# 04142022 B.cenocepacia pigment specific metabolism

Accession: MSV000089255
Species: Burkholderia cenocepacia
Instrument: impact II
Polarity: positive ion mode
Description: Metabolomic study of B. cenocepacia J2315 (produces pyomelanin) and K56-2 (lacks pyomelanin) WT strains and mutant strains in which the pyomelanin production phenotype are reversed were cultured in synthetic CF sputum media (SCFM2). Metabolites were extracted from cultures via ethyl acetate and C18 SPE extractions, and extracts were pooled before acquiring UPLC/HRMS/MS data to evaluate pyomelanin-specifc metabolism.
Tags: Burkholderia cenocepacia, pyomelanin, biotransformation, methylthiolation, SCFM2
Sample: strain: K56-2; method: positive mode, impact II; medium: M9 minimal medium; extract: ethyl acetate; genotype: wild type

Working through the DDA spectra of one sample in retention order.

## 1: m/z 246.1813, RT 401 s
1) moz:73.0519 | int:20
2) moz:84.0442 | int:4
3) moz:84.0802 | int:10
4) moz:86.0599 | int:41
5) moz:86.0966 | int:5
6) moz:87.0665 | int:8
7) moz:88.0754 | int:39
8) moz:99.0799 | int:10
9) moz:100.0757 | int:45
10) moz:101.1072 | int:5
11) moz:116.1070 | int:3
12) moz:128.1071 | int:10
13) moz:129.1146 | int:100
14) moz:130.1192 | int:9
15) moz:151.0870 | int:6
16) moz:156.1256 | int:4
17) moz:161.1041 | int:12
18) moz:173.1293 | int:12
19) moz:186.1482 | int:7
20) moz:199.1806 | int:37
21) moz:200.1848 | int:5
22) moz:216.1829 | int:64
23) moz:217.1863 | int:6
Fragments: 173.1293 C8H17N2O2+, 100.0757 C5H10NO+, 88.0754 C4H10NO+, 86.0599 C4H8NO+. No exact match. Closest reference: Fragin, CCCCCCCC(=O)NCC(C(C)C)[N+]([O-])=NO ([M+H]+ 274.2125), shifted by -28.0313 (-C2H4). Ion C11H24N3O3+, neutral C11H23N3O3. Most simply C2H4 fewer (chain two carbons shorter), position undetermined.

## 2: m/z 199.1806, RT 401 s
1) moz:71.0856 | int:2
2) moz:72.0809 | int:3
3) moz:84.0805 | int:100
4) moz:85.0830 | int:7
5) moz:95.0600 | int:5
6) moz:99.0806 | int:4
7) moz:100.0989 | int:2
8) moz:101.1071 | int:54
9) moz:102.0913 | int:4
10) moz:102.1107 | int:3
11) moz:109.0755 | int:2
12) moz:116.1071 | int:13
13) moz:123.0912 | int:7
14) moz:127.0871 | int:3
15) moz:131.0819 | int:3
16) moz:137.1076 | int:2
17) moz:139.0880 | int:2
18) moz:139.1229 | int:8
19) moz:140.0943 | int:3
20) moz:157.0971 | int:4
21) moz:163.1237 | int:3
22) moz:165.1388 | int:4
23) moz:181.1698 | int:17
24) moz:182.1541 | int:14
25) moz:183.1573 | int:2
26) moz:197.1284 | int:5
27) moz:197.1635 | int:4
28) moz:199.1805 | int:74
Assigned ions: 182.1541 C11H20NO+, 181.1698 C11H21N2+, 101.1071 C5H13N2+, 84.0805 C5H10N+. The ion is C11H23N2O+. (p = 0.99)

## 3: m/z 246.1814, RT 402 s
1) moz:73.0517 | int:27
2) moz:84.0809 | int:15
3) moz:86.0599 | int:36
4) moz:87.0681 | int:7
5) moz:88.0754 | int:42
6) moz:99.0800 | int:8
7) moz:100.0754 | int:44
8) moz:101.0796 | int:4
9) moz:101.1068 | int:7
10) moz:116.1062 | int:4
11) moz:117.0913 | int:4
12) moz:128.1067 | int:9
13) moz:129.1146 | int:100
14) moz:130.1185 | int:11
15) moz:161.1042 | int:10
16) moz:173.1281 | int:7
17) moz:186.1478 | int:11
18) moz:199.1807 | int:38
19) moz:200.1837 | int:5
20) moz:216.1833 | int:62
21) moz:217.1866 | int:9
Peaks explained: 100.0754 C5H10NO+, 88.0754 C4H10NO+. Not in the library, but it fragments like Fragin (CCCCCCCC(=O)NCC(C(C)C)[N+]([O-])=NO) offset by -28.0313 = -C2H4. Likely C11H23N3O3, observed as [M+H]+. Probably C2H4 fewer (chain two carbons shorter); the site is not known.

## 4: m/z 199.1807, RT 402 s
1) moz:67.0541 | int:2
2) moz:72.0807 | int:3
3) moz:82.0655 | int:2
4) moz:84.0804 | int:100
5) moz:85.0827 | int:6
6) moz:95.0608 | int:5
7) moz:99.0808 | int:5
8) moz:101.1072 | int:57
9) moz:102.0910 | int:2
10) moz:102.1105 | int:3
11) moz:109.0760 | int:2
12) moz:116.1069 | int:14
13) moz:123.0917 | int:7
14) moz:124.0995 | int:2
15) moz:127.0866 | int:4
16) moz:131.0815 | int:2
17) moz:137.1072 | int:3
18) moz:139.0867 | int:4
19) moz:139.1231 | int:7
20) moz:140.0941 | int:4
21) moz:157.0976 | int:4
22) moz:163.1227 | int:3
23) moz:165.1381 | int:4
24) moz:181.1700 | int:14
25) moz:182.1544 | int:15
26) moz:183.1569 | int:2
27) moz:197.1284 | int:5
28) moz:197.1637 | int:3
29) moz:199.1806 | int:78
Main product ions: 101.1072 C5H13N2+, 84.0804 C5H10N+. The ion is C11H23N2O+. (p = 0.99)

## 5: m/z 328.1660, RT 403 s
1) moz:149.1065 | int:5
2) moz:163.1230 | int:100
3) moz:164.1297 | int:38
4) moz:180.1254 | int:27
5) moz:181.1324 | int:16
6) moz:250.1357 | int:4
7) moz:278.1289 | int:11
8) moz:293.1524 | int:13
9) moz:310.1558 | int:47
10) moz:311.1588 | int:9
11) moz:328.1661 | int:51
Main product ions: 310.1558 C18H20N3O2+, 278.1289 C17H16N3O+, 181.1324 C10H17N2O+, 163.1230 C10H15N2+, 149.1065 C9H13N2+. C18H22N3O3+ fits the precursor and fragments; [M+H]+ of C18H21N3O3. Structure not assigned.

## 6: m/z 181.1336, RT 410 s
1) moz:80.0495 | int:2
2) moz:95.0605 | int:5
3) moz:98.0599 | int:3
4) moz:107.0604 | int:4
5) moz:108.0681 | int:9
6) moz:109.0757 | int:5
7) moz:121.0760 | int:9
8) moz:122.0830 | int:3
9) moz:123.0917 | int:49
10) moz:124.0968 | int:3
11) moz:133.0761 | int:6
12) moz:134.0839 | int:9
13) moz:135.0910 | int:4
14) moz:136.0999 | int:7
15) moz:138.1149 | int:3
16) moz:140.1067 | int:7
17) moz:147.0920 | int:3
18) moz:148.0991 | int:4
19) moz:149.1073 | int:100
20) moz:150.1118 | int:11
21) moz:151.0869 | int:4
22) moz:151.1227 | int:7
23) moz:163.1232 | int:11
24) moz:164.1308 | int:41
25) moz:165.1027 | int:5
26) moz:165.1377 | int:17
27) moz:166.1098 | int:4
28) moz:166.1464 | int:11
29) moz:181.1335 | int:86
Peaks explained: 163.1232 C10H15N2+, 149.1073 C9H13N2+, 123.0917 C7H11N2+. Ion C10H17N2O+, likely [M+H]+ of C10H16N2O; structure open. (p = 0.86).
Ranked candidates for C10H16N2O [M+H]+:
1-oxido-2,5-di(propan-2-yl)pyrazin-1-ium, CC(C)c1c[n+]([O-])c(C(C)C)cn1 26%
none of these 74%

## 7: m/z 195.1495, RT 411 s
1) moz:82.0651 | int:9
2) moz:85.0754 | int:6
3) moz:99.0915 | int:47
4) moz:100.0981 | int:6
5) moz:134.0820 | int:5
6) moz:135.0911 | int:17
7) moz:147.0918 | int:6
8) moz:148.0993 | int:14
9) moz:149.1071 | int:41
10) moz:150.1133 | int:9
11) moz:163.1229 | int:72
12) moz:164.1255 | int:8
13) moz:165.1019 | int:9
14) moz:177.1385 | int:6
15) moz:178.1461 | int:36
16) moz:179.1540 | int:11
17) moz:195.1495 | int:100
Fragments: 165.1019 C9H13N2O+, 163.1229 C10H15N2+, 149.1071 C9H13N2+, 135.0911 C8H11N2+, 99.0915 C5H11N2+, 82.0651 C5H8N+. The ion is C11H19N2O+. (p = 0.98)

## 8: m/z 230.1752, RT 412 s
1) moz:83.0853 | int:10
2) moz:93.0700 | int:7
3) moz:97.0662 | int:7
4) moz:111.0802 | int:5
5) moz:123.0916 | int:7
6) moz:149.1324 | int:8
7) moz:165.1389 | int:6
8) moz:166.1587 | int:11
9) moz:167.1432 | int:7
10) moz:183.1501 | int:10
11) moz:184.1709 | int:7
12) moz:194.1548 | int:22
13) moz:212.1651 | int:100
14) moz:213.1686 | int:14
Fragment formulas: 212.1651 C12H22NO2+, 194.1548 C12H20NO+, 166.1587 C11H20N+. Ion C12H24NO3+, likely [M+H]+ of C12H23NO3; structure open. Class: Fatty Acyls. (p = 0.94).
Ranked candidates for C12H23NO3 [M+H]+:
12-amino-12-oxododecanoic acid, NC(=O)CCCCCCCCCCC(=O)O (in silico) 21%
none of these 79%

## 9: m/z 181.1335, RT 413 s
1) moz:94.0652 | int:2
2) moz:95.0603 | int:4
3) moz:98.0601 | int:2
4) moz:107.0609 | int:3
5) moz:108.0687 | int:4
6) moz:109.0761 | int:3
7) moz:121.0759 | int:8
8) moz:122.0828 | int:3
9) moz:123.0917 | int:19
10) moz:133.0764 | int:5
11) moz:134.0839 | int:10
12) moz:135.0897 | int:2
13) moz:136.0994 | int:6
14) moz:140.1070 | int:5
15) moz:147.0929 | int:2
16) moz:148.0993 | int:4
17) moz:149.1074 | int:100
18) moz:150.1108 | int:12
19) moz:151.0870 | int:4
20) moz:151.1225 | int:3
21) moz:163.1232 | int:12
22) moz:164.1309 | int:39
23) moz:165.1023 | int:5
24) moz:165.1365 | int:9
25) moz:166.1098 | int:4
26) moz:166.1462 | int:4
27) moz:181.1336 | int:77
Main product ions: 163.1232 C10H15N2+, 149.1074 C9H13N2+, 123.0917 C7H11N2+. The ion is C10H17N2O+. (p = 1.00)

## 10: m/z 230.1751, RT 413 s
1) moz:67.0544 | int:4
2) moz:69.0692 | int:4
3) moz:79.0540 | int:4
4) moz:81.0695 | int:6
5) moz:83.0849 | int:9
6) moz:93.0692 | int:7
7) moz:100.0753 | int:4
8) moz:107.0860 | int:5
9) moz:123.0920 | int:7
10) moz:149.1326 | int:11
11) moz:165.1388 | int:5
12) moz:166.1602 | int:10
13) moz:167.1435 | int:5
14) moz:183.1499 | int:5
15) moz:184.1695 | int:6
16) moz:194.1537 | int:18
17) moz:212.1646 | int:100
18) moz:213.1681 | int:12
Ion C12H24NO3+, likely [M+H]+ of C12H23NO3; structure open. (p = 0.95).
Ranked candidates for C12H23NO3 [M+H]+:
12-amino-12-oxododecanoic acid, NC(=O)CCCCCCCCCCC(=O)O (in silico) 21%
none of these 79%

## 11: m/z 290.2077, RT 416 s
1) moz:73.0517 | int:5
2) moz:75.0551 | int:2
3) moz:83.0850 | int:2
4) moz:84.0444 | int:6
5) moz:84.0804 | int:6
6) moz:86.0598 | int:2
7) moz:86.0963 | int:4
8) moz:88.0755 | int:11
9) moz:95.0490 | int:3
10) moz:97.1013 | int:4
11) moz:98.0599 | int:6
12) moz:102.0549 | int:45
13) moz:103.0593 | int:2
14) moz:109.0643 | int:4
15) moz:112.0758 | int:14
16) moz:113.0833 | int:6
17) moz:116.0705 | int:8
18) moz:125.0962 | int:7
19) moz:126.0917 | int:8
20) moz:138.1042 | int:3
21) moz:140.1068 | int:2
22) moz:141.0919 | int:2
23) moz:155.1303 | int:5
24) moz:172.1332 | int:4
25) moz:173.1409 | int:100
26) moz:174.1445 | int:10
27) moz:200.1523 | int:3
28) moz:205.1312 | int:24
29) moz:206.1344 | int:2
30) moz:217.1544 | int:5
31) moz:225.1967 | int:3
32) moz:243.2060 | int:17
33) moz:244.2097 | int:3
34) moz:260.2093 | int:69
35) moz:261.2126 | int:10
Peaks explained: 217.1544 C10H21N2O3+, 125.0962 C8H13O+, 116.0705 C5H10NO2+, 102.0549 C4H8NO2+, 88.0755 C4H10NO+, 84.0804 C5H10N+. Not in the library, but it fragments like Fragin (CCCCCCCC(=O)NCC(C(C)C)[N+]([O-])=NO) offset by +15.9949 = +O. Ion C13H28N3O4+, neutral C13H27N3O4. Most simply an extra oxygen (hydroxylated or oxidized form), position undetermined. The link is tentative.

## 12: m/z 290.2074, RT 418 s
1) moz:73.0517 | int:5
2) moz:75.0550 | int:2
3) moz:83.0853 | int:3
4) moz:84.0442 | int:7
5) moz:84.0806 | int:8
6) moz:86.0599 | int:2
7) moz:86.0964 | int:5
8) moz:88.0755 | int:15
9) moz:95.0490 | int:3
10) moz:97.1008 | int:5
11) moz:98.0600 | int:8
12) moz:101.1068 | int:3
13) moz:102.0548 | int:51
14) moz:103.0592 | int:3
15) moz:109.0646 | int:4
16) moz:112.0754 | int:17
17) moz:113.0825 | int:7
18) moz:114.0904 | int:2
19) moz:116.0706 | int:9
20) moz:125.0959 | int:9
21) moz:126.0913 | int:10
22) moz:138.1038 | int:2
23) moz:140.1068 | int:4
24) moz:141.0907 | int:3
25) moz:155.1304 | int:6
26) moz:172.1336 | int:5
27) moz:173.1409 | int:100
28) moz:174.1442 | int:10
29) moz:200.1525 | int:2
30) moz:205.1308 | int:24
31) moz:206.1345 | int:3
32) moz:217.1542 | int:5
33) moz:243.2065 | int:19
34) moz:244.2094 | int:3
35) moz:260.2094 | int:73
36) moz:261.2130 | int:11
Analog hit: Fragin | CCCCCCCC(=O)NCC(C(C)C)[N+]([O-])=NO | [M+H]+ | delta +15.9949 | +O. Formula C13H27N3O4, [M+H]+. Probably an extra oxygen (hydroxylated or oxidized form); the site is not known. The formula is firmer than the structure.
